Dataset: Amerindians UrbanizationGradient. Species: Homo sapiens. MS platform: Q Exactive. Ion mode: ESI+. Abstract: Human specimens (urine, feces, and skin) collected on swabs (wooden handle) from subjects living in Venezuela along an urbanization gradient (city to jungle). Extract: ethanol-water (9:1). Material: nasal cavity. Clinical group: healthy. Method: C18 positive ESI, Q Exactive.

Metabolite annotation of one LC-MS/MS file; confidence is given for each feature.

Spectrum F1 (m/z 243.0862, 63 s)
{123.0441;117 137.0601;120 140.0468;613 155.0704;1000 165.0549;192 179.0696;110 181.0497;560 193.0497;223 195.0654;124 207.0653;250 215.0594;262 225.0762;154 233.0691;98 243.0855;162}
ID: Likely formula C11H14O6 ([M+H]+, ion C11H15O6+). (p = 0.98).
Peak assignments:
  243.0855 precursor
  225.0762 C11H13O5+
  207.0653 C11H11O4+
  195.0654 C10H11O4+
  193.0497 C10H9O4+
  181.0497 C9H9O4+
  179.0696 C10H11O3+
  165.0549 C9H9O3+
  155.0704 C8H11O3+
  140.0468 C7H8O3+•
  137.0601 C8H9O2+
  123.0441 C7H7O2+
Ranked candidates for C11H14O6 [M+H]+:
  2,3-dihydroxy-1-(4-hydroxy-3,5-dimethoxyphenyl)propan-1-one, COc1cc(C(=O)C(O)CO)cc(OC)c1O: 0.48
  methyl 2-hydroxy-2-(4-hydroxy-3,5-dimethoxyphenyl)acetate, COC(=O)C(O)c1cc(OC)c(O)c(OC)c1: 0.04
  something else: 0.48

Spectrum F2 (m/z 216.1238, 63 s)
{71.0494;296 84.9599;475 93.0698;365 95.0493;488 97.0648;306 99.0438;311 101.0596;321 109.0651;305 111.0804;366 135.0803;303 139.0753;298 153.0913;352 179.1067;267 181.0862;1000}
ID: Likely formula C10H14O4 ([M+NH4]+, ion C10H18NO4+). (p = 0.99).
Peak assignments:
  181.0862 C10H13O3+
  153.0913 C9H13O2+
  139.0753 C8H11O2+
  135.0803 C9H11O+
  111.0804 C7H11O+
  109.0651 C7H9O+
  101.0596 C5H9O2+
  99.0438 C5H7O2+
  97.0648 C6H9O+
  95.0493 C6H7O+
  93.0698 C7H9+
  71.0494 C4H7O+

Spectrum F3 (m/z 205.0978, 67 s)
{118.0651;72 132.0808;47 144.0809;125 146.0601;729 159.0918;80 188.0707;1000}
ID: Level 2: Tryptophan | C11H12N2O2 | [M+H]+ | NC(Cc1c[nH]c2ccccc12)C(=O)O Alternative with the same formula: O=C(O)CNCc1c[nH]c2ccccc12. Compound class: Organoheterocyclic compounds / Indoles and derivatives.
Peak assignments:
  188.0707 C11H10NO2+
  159.0918 C10H11N2+
  146.0601 C9H8NO+
  144.0809 C10H10N+
  132.0808 C9H10N+
  118.0651 C8H8N+

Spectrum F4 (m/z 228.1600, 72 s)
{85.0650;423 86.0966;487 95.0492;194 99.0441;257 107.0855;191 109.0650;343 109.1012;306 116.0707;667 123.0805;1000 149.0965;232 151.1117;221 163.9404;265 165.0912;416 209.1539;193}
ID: Composition C12H22NO3+; not identified further. (p = 1.00).
Peak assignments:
  165.0912 C10H13O2+
  151.1117 C10H15O+
  149.0965 C10H13O+
  109.1012 C8H13+
  109.0650 C7H9O+
  107.0855 C8H11+
  99.0441 C5H7O2+
  95.0492 C6H7O+
  85.0650 C5H9O+

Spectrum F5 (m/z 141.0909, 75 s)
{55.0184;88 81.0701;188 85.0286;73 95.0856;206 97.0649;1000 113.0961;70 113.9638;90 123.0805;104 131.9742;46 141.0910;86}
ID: Composition C8H13O2+; not identified further. (p = 1.00).
Peak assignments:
  141.0910 precursor
  113.0961 C7H13O+
  97.0649 C6H9O+
  95.0856 C7H11+
  85.0286 C4H5O2+
  81.0701 C6H9+
  55.0184 C3H3O+

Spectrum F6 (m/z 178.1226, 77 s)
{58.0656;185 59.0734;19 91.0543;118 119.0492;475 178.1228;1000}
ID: Composition C11H16NO+; not identified further. Class: Benzene and substituted derivatives. (p = 1.00).
Peak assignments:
  178.1228 precursor
  119.0492 C8H7O+
  91.0543 C7H7+
  58.0656 C3H8N+
Ranked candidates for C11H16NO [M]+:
  (3-formylphenyl)methyl-trimethylazanium, C[N+](C)(C)Cc1cccc(C=O)c1: 0.31
  (2-formylphenyl)methyl-trimethylazanium, C[N+](C)(C)Cc1ccccc1C=O: 0.27
  trimethyl(phenacyl)azanium, C[N+](C)(C)CC(=O)c1ccccc1: 0.16
  (4-formylphenyl)methyl-trimethylazanium, C[N+](C)(C)Cc1ccc(C=O)cc1: 0.04
  something else: 0.22

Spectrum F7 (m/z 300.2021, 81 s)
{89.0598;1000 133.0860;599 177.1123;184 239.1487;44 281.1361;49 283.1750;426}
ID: Hexaethylene glycol, OCCOCCOCCOCCOCCOCCO; C12H26O7, [M+NH4]+. No standard was run. Class: Organooxygen compounds. (p = 0.94).
Peak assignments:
  283.1750 C12H27O7+
  239.1487 C10H23O6+
  89.0598 C4H9O2+
Ranked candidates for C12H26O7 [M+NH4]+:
  Hexaethylene glycol, OCCOCCOCCOCCOCCOCCO: 0.94
  something else: 0.06

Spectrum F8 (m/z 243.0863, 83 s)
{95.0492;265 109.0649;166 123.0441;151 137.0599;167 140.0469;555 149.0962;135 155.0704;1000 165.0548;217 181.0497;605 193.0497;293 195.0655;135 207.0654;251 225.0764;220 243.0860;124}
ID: Likely formula C11H14O6 ([M+H]+, ion C11H15O6+). Class: Organooxygen compounds. (p = 0.97).
Peak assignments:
  243.0860 precursor
  225.0764 C11H13O5+
  207.0654 C11H11O4+
  195.0655 C10H11O4+
  193.0497 C10H9O4+
  181.0497 C9H9O4+
  165.0548 C9H9O3+
  155.0704 C8H11O3+
  140.0469 C7H8O3+•
  137.0599 C8H9O2+
  123.0441 C7H7O2+
  109.0649 C7H9O+
  95.0492 C6H7O+
Ranked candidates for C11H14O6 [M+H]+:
  2,3-dihydroxy-1-(4-hydroxy-3,5-dimethoxyphenyl)propan-1-one, COc1cc(C(=O)C(O)CO)cc(OC)c1O: 0.48
  methyl 2-hydroxy-2-(4-hydroxy-3,5-dimethoxyphenyl)acetate, COC(=O)C(O)c1cc(OC)c(O)c(OC)c1: 0.04
  something else: 0.48

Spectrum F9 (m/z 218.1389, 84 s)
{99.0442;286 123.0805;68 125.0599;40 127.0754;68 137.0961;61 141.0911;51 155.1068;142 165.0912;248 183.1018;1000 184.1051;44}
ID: Likely formula C10H16O4 ([M+NH4]+, ion C10H20NO4+). (p = 0.99).
Peak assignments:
  183.1018 C10H15O3+
  165.0912 C10H13O2+
  155.1068 C9H15O2+
  141.0911 C8H13O2+
  137.0961 C9H13O+
  127.0754 C7H11O2+
  125.0599 C7H9O2+
  99.0442 C5H7O2+
Ranked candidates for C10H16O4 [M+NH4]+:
  6,9-dioxo-decanoic acid, CC(=O)CCC(=O)CCCCC(=O)O: 0.18
  something else: 0.82

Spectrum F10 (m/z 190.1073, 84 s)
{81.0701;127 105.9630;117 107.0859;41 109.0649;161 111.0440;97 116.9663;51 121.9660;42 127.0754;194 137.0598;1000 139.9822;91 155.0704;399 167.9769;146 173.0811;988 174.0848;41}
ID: Composition C8H16NO4+; not identified further. (p = 1.00).
Peak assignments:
  173.0811 C8H13O4+
  155.0704 C8H11O3+
  137.0598 C8H9O2+
  127.0754 C7H11O2+
  111.0440 C6H7O2+
  109.0649 C7H9O+
  81.0701 C6H9+

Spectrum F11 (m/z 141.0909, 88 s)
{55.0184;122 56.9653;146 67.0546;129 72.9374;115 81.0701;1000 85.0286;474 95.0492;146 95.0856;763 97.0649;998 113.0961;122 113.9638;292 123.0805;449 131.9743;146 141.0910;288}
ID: Composition C8H13O2+; not identified further. (p = 1.00).
Peak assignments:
  141.0910 precursor
  113.0961 C7H13O+
  97.0649 C6H9O+
  95.0856 C7H11+
  95.0492 C6H7O+
  85.0286 C4H5O2+
  81.0701 C6H9+
  67.0546 C5H7+
  55.0184 C3H3O+

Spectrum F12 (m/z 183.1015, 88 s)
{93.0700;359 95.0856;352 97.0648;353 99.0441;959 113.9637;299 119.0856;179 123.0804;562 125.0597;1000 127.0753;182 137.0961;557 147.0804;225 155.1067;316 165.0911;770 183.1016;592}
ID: Composition C10H15O3+; not identified further. (p = 1.00).
Peak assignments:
  183.1016 precursor
  165.0911 C10H13O2+
  155.1067 C9H15O2+
  147.0804 C10H11O+
  137.0961 C9H13O+
  127.0753 C7H11O2+
  125.0597 C7H9O2+
  119.0856 C9H11+
  99.0441 C5H7O2+
  97.0648 C6H9O+
  95.0856 C7H11+
  93.0700 C7H9+

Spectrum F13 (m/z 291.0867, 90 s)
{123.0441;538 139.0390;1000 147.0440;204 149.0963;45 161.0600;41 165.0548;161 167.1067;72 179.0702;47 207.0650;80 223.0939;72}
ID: [M+H]+, C15H14O6, c12cc(O)cc(O)c1CC(O)C(c1ccc(O)c(O)c1)O2, epicatechin [level 2] The isomer 3`,4,4`,5,7-Pentahydroxyflavan (Oc1cc(O)c2c(c1)OC(c1ccc(O)c(O)c1)CC2O) fits about as well.
Peak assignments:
  207.0650 C11H11O4+
  179.0702 C10H11O3+
  165.0548 C9H9O3+
  161.0600 C10H9O2+
  147.0440 C9H7O2+
  139.0390 C7H7O3+
  123.0441 C7H7O2+

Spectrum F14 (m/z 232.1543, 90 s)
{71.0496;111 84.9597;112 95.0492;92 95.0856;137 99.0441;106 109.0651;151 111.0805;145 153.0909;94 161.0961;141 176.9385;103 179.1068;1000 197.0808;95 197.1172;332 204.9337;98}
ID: Likely formula C11H18O4 ([M+NH4]+, ion C11H22NO4+). (p = 0.93).
Peak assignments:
  197.1172 C11H17O3+
  179.1068 C11H15O2+
  161.0961 C11H13O+
  153.0909 C9H13O2+
  111.0805 C7H11O+
  109.0651 C7H9O+
  99.0441 C5H7O2+
  95.0856 C7H11+
  95.0492 C6H7O+
  71.0496 C4H7O+

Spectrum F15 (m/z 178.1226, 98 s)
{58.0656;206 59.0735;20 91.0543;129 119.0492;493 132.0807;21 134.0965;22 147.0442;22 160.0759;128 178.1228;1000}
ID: Composition C11H16NO+; not identified further. (p = 1.00).
Peak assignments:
  178.1228 precursor
  134.0965 C9H12N+
  132.0807 C9H10N+
  119.0492 C8H7O+
  91.0543 C7H7+
  58.0656 C3H8N+
Ranked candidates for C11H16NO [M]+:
  (3-formylphenyl)methyl-trimethylazanium, C[N+](C)(C)Cc1cccc(C=O)c1: 0.30
  (2-formylphenyl)methyl-trimethylazanium, C[N+](C)(C)Cc1ccccc1C=O: 0.27
  trimethyl(phenacyl)azanium, C[N+](C)(C)CC(=O)c1ccccc1: 0.16
  (4-formylphenyl)methyl-trimethylazanium, C[N+](C)(C)Cc1ccc(C=O)cc1: 0.04
  something else: 0.23

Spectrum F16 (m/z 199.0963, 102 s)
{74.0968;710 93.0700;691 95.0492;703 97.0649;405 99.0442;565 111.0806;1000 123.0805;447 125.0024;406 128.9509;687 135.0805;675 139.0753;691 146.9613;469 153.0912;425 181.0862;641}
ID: Composition C10H15O4+; not identified further. (p = 0.99).
Peak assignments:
  181.0862 C10H13O3+
  153.0912 C9H13O2+
  139.0753 C8H11O2+
  135.0805 C9H11O+
  111.0806 C7H11O+
  99.0442 C5H7O2+
  97.0649 C6H9O+
  95.0492 C6H7O+
  93.0700 C7H9+

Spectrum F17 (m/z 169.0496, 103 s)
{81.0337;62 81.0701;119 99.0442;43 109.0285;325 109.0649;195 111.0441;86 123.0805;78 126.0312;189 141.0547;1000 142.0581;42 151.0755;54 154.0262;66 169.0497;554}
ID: Likely formula C8H8O4 ([M+H]+, ion C8H9O4+). (p = 0.81).
Peak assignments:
  169.0497 precursor
  141.0547 C7H9O3+
  126.0312 C6H6O3+•
  111.0441 C6H7O2+
  109.0285 C6H5O2+
  99.0442 C5H7O2+
  81.0701 C6H9+
  81.0337 C5H5O+
Ranked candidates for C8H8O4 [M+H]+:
  2,6-Dimethoxyquinone, COC1=CC(=O)C=C(OC)C1=O: 0.30
  2,5-Dimethoxy-1,4-benzoquinone, COC1=CC(=O)C(OC)=CC1=O: 0.17
  4,5-dimethoxycyclohexa-3,5-diene-1,2-dione, COC1=CC(=O)C(=O)C=C1OC: 0.09
  3,5-dimethoxycyclohexa-3,5-diene-1,2-dione, COC1=CC(=O)C(=O)C(OC)=C1: 0.05
  something else: 0.39

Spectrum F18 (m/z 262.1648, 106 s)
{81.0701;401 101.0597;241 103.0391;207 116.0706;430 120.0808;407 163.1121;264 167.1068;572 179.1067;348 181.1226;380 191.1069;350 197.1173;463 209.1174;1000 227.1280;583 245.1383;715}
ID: Composition C12H24NO5+; not identified further. (p = 1.00).
Peak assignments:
  245.1383 C12H21O5+
  227.1280 C12H19O4+
  209.1174 C12H17O3+
  197.1173 C11H17O3+
  191.1069 C12H15O2+
  181.1226 C11H17O2+
  179.1067 C11H15O2+
  167.1068 C10H15O2+
  163.1121 C11H15O+
  103.0391 C4H7O3+
  101.0597 C5H9O2+
  81.0701 C6H9+

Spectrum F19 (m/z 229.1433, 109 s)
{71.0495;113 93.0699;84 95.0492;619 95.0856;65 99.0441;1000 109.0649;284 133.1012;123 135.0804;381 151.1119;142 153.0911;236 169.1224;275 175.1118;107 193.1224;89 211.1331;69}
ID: Likely formula C12H20O4 ([M+H]+, ion C12H21O4+). (p = 0.97).
Peak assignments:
  211.1331 C12H19O3+
  193.1224 C12H17O2+
  175.1118 C12H15O+
  169.1224 C10H17O2+
  153.0911 C9H13O2+
  151.1119 C10H15O+
  135.0804 C9H11O+
  109.0649 C7H9O+
  99.0441 C5H7O2+
  95.0856 C7H11+
  95.0492 C6H7O+
  93.0699 C7H9+
  71.0495 C4H7O+

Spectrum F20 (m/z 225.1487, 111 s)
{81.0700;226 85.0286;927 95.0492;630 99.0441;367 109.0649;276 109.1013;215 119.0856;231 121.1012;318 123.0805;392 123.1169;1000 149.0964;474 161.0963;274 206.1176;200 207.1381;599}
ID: Composition C13H21O3+; not identified further. (p = 1.00).
Peak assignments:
  207.1381 C13H19O2+
  161.0963 C11H13O+
  149.0964 C10H13O+
  123.1169 C9H15+
  119.0856 C9H11+
  109.1013 C8H13+
  109.0649 C7H9O+
  99.0441 C5H7O2+
  95.0492 C6H7O+
  85.0286 C4H5O2+
  81.0700 C6H9+
